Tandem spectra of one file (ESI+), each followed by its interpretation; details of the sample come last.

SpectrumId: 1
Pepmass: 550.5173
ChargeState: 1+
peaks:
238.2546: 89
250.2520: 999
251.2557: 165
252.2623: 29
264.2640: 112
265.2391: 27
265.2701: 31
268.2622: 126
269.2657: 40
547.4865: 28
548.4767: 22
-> Ion C35H68NO3+, likely [M+H]+ of C35H67NO3; structure open. Likely class: Sphingolipids. Confidence 0.92. It comes off at 9.3 min.
Annotated peaks: 238.2546 C16H32N+; 250.2520 C17H32N+; 268.2622 C17H34NO+

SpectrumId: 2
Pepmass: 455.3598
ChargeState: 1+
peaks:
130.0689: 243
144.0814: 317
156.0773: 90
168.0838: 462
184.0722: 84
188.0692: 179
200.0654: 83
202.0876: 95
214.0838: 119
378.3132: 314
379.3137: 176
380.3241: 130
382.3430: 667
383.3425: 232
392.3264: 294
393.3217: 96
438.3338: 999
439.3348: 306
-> Ion C29H47N2O2+, likely [M+H]+ of C29H46N2O2; structure open. Confidence 0.94. It comes off at 6.8 min.
Annotated peaks: 144.0814 C10H10N+; 188.0692 C11H10NO2+; 202.0876 C12H12NO2+; 378.3132 C27H40N+ loss of C2H7NO2; 379.3137 C26H39N2+ loss of C3H8O2; 382.3430 C27H44N+ loss of C2H3NO2; 383.3425 C26H43N2+ loss of C3H4O2; 438.3338 C29H44NO2+ loss of NH3
Ranked candidates for C29H46N2O2 [M+H]+: CCCCCCCCCCCCCCCCCC1NC(C(=O)O)Cc2c1[nH]c1ccccc21 (in silico) 20%; something else 80%

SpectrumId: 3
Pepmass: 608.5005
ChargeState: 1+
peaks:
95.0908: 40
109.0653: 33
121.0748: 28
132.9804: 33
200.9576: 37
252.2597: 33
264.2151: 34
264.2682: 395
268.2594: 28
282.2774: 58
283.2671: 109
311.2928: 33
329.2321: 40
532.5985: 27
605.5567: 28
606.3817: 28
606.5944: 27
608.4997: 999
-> Lipid Cer 38:5;O2 (C38H67NO3, [M+Na]+); chains and positions are not fixed. This ion alone may not settle the call. Confidence 0.91. It comes off at 9.1 min.
Annotated peaks: 109.0653 C7H9O+; 282.2774 C18H36NO+; 311.2928 C20H39O2+; 608.4997 C38H67NNaO3+ (precursor)

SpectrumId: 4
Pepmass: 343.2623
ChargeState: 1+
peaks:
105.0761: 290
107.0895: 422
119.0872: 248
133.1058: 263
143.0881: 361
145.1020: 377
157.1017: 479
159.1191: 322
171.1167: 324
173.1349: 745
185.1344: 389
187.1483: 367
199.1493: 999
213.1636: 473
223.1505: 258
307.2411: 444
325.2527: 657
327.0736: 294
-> Composition C23H35O2+; not identified further. Confidence 0.98. It comes off at 5.1 min.
Annotated peaks: 119.0872 C9H11+; 145.1020 C11H13+ loss of C12H22O2; 157.1017 C12H13+ loss of C11H22O2; 171.1167 C13H15+ loss of C10H20O2; 185.1344 C14H17+ loss of C9H18O2; 187.1483 C14H19+ loss of C9H16O2; 199.1493 C15H19+ loss of C8H16O2; 213.1636 C16H21+ loss of C7H14O2; 307.2411 C23H31+ loss of 2 H2O; 325.2527 C23H33O+ loss of H2O
Ranked candidates for C23H34O2 [M+H]+: CC=C1CCC2C3CC=C4CC(OC(C)=O)CCC4(C)C3CCC12C 7%; C=CC(C)C1C(=O)CC2C3CC=C4CC(O)CCC4(C)C3CCC21C 5%; CC=C1CCC2C3CCC4CC(OC(C)=O)CCC4(C)C3=CCC12C 5%; something else 83%

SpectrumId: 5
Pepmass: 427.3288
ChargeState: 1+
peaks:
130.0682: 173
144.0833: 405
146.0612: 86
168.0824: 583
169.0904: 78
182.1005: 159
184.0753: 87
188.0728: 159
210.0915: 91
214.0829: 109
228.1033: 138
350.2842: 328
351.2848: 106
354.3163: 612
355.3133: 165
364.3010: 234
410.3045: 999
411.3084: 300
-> Ion C27H43N2O2+, likely [M+H]+ of C27H42N2O2; structure open. Confidence 0.90. It comes off at 6.3 min.
Annotated peaks: 146.0612 C9H8NO+; 168.0824 C12H10N+; 184.0753 C12H10NO+; 188.0728 C11H10NO2+; 210.0915 C14H12NO+; 228.1033 C14H14NO2+ loss of C13H29N; 350.2842 C25H36N+ loss of C2H7NO2; 354.3163 C25H40N+ loss of C2H3NO2; 355.3133 C24H39N2+ loss of C3H4O2; 364.3010 C26H38N+ loss of CH5NO2; 410.3045 C27H40NO2+ loss of NH3
Ranked candidates for C27H42N2O2 [M+H]+: CCCCCCCCCCCCCCCC1NC(C(=O)O)Cc2c1[nH]c1ccccc21 (in silico) 21%; something else 79%

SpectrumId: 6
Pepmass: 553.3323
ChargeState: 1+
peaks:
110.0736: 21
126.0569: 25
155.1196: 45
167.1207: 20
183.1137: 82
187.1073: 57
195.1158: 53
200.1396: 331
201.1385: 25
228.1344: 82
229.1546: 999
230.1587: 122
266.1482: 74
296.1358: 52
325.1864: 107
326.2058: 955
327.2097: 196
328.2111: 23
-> Ion C26H45N6O7+, likely [M+H]+ of C26H44N6O7; structure open. Likely class: Polypeptides. Confidence 0.99. It comes off at 3.6 min.
Annotated peaks: 155.1196 C8H15N2O+; 183.1137 C9H15N2O2+; 187.1073 C8H15N2O3+; 195.1158 C15H15+; 200.1396 C9H18N3O2+; 228.1344 C10H18N3O3+; 229.1546 C11H21N2O3+; 296.1358 C12H18N5O4+
Ranked candidates for C26H44N6O7 [M+H]+: CCC(C)C(NC(=O)C(N)CC(N)=O)C(=O)N1CCCC1C(=O)N1CCCC1C(=O)NC(CC(C)C)C(=O)O 30%; CCC(C)C(NC(=O)C1CCCN1C(=O)C1CCCN1C(=O)C(NC(=O)C(N)CC(N)=O)C(C)CC)C(=O)O (in silico) 8%; something else 62%

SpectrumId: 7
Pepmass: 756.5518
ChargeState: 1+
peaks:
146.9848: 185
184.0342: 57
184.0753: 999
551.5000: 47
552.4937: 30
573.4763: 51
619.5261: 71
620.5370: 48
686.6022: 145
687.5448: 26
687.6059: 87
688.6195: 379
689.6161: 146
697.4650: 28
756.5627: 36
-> Composition C42H79NO8P+; not identified further. Likely class: Glycerophospholipids. Confidence 0.98. It comes off at 10.9 min.
Annotated peaks: 146.9848 C4H4O4P+; 620.5370 C35H75NO5P+ loss of C7H4O3; 756.5627 C42H79NO8P+ (precursor)

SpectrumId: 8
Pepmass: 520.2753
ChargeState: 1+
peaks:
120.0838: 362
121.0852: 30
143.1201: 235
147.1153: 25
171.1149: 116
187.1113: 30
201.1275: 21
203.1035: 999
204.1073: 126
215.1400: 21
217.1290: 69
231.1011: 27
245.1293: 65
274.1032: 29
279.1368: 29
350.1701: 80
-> Ion C25H38N5O7+, likely [M+H]+ of C25H37N5O7; structure open. Likely class: Polypeptides. Confidence 0.97. It comes off at 2.9 min.
Annotated peaks: 171.1149 C8H15N2O2+; 203.1035 C8H15N2O4+; 217.1290 C8H17N4O3+; 245.1293 C14H17N2O2+

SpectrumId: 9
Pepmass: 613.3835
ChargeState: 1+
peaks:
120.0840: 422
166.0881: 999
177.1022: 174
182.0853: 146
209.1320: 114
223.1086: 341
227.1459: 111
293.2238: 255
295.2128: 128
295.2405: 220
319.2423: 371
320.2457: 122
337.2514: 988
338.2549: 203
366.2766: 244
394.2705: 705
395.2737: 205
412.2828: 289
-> Ion C35H53N2O7+, likely [M+H]+ of C35H52N2O7; structure open. Likely class: Steroids and steroid derivatives. Confidence 0.95. It comes off at 5.1 min.
Annotated peaks: 166.0881 C9H12NO2+; 177.1022 C10H13N2O+; 209.1320 C16H17+; 223.1086 C11H15N2O3+; 227.1459 C16H19O+; 295.2128 C14H31O6+; 412.2828 C26H38NO3+
Ranked candidates for C35H52N2O7 [M+H]+: CC(CCC(=O)NCC(=O)NC(Cc1ccccc1)C(=O)O)C1CCC2C3C(O)CC4CC(O)CCC4(C)C3CC(O)C12C (in silico) 21%; something else 79%

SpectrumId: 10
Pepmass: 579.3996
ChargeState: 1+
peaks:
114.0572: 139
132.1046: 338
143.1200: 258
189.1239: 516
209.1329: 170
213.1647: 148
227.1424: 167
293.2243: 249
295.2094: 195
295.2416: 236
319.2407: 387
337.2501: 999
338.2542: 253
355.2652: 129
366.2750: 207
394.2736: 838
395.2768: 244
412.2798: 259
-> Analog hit: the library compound | CC(CCC(=O)NCC(=O)NCC(=O)O)C1CCC2C3C(O)CC4CC(O)CCC4(C)C3CC(O)C12C | [M+H]+ | delta +56.0626 | +C4H8. (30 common, 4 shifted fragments) So [M+H]+ of C32H54N2O7. Treat the relationship as a lead only. It comes off at 5.0 min.
Annotated peaks: 189.1239 C8H17N2O3+; 209.1329 C16H17+; 213.1647 C16H21+; 227.1424 C16H19O+; 319.2407 C19H31N2O2+; 337.2501 C19H33N2O3+; 355.2652 C24H35O2+

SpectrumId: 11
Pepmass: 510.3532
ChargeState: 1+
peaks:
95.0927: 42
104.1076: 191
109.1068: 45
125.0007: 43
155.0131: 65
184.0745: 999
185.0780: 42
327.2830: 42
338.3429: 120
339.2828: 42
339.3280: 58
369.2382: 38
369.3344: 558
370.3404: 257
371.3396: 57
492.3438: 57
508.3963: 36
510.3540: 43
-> Tentative composition C25H53NO7P+. Likely class: Glycerophospholipids. Confidence 0.80. It comes off at 6.9 min.
Annotated peaks: 104.1076 C5H14NO+; 125.0007 C2H6O4P+; 338.3429 C22H44NO+ loss of C3H9O6P; 339.3280 C22H43O2+ loss of C3H10NO5P; 369.3344 C23H45O3+ loss of C2H8NO4P; 492.3438 C25H51NO6P+ loss of H2O; 510.3540 C25H53NO7P+ (precursor)

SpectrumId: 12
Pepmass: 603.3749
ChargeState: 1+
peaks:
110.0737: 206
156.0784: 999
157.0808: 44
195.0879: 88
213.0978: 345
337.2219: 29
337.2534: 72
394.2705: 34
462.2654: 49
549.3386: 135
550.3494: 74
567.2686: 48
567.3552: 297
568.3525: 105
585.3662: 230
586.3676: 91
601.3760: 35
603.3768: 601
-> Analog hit: His-bMCA | CC(CCC(=O)NC(Cc1c[nH]cn1)C(=O)O)C1CCC2C3C(O)C(O)C4CC(O)CCC4(C)C3CCC12C | [M+H]+ | delta +57.0215 | +C2H3NO. 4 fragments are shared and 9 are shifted. So [M+H]+ of C32H50N4O7. Treat the relationship as a lead only. It comes off at 4.2 min.
Annotated peaks: 337.2534 C24H33O+; 550.3494 C29H48N3O7+ loss of C3H3N; 567.3552 C32H47N4O5+ loss of 2 H2O; 585.3662 C32H49N4O6+ loss of H2O; 603.3768 C32H51N4O7+ (precursor)

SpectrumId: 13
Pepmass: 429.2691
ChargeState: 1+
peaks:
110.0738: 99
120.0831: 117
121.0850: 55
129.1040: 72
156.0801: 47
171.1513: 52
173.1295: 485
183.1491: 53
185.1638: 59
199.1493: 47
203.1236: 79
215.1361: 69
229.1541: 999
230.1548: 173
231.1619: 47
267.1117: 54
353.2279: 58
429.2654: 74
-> Ion C20H37N4O6+, likely [M+H]+ of C20H36N4O6; structure open. Confidence 0.92. It comes off at 3.5 min.
Annotated peaks: 129.1040 C6H13N2O+; 156.0801 C11H10N+; 171.1513 C9H19N2O+; 173.1295 C8H17N2O2+; 183.1491 C10H19N2O+; 185.1638 C10H21N2O+; 199.1493 C15H19+; 229.1541 C11H21N2O3+
Ranked candidates for C20H36N4O6 [M+H]+: CCC(C)C(NC(=O)C1CCCN1C(=O)C(NC(=O)C(N)C(C)O)C(C)C)C(=O)O (in silico) 7%; CC(C)CC(NC(=O)C1CCCN1C(=O)C(NC(=O)C(N)C(C)O)C(C)C)C(=O)O (in silico) 6%; something else 87%

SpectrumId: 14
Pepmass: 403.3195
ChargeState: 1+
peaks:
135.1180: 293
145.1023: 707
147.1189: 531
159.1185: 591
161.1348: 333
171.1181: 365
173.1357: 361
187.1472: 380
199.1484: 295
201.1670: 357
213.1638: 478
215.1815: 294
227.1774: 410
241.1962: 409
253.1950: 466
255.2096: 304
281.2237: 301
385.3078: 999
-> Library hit: CC(CCC(O)CCO)C1CCC2C3C(O)CC4CC(O)CCC4(C)C3CC(O)C12C; C26H46O5; [M+H-2H2O]+. Belongs to Lipids and lipid-like molecules / Steroids and steroid derivatives. It comes off at 4.9 min.
Annotated peaks: 135.1180 C10H15+; 145.1023 C11H13+; 147.1189 C11H15+; 159.1185 C12H15+; 171.1181 C13H15+; 187.1472 C14H19+; 199.1484 C15H19+; 213.1638 C16H21+ loss of C10H22O3; 215.1815 C16H23+ loss of C10H20O3; 227.1774 C17H23+ loss of C9H20O3; 241.1962 C18H25+ loss of C8H18O3; 255.2096 C19H27+ loss of C7H16O3; 385.3078 C26H41O2+ loss of H2O

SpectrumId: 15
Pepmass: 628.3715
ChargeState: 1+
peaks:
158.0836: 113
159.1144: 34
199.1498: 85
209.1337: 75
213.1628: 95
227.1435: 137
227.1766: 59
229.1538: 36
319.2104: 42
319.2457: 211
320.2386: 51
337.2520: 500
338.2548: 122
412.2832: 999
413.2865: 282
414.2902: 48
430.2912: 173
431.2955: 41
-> Composition C32H54NO11+; not identified further. Likely class: Steroids and steroid derivatives. Confidence 0.99. It comes off at 4.3 min.
Annotated peaks: 199.1498 C15H19+; 209.1337 C16H17+; 213.1628 C16H21+; 227.1435 C16H19O+; 319.2104 C16H31O6+; 320.2386 C23H30N+; 337.2520 C24H33O+

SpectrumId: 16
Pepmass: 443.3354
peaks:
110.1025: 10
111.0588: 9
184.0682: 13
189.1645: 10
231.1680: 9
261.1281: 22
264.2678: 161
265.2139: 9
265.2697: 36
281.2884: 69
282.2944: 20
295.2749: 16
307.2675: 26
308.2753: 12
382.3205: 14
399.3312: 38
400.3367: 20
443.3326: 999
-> No annotation. It comes off at 6.9 min.

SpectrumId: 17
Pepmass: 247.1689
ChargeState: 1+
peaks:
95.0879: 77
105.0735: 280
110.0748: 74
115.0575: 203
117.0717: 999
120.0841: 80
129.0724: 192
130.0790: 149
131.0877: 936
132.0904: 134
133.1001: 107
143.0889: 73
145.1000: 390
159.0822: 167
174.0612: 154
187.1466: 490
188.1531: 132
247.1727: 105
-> Composition C16H23O2+; not identified further. Confidence 0.98. It comes off at 3.7 min.
Annotated peaks: 117.0717 C9H9+ loss of C7H14O2; 131.0877 C10H11+ loss of C6H12O2; 133.1001 C10H13+ loss of C6H10O2; 145.1000 C11H13+ loss of C5H10O2; 159.0822 C11H11O+ loss of C5H12O; 187.1466 C14H19+ loss of C2H4O2
Ranked candidates for C16H22O2 [M+H]+: alpha-Amylcinnamyl acetate, CCCCCC(=Cc1ccccc1)COC(C)=O 16%; something else 84%

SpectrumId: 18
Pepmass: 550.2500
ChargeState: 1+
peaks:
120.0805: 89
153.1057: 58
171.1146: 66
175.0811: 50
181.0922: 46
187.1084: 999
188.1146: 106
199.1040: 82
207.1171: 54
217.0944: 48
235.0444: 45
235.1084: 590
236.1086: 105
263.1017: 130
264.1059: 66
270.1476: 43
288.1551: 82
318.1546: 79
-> Ion C25H36N5O9+, likely [M+H]+ of C25H35N5O9; structure open. Likely class: Polypeptides. Confidence 0.94. It comes off at 2.6 min.
Annotated peaks: 120.0805 C8H10N+; 171.1146 C8H15N2O2+; 175.0811 C5H11N4O3+; 181.0922 C4H13N4O4+; 187.1084 C8H15N2O3+; 199.1040 C4H15N4O5+; 207.1171 C16H15+; 217.0944 C7H13N4O4+; 235.1084 C12H15N2O3+; 236.1086 C16H14NO+; 264.1059 C10H18NO7+
Ranked candidates for C25H35N5O9 [M+H]+: CC(NC(=O)C1CCCN1C(=O)C(NC(=O)C(Cc1ccccc1)NC(=O)C(N)CC(=O)O)C(C)O)C(=O)O (in silico) 21%; something else 79%

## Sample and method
Source given for the study: animalia
Mass spectrometer: maXis
Preparation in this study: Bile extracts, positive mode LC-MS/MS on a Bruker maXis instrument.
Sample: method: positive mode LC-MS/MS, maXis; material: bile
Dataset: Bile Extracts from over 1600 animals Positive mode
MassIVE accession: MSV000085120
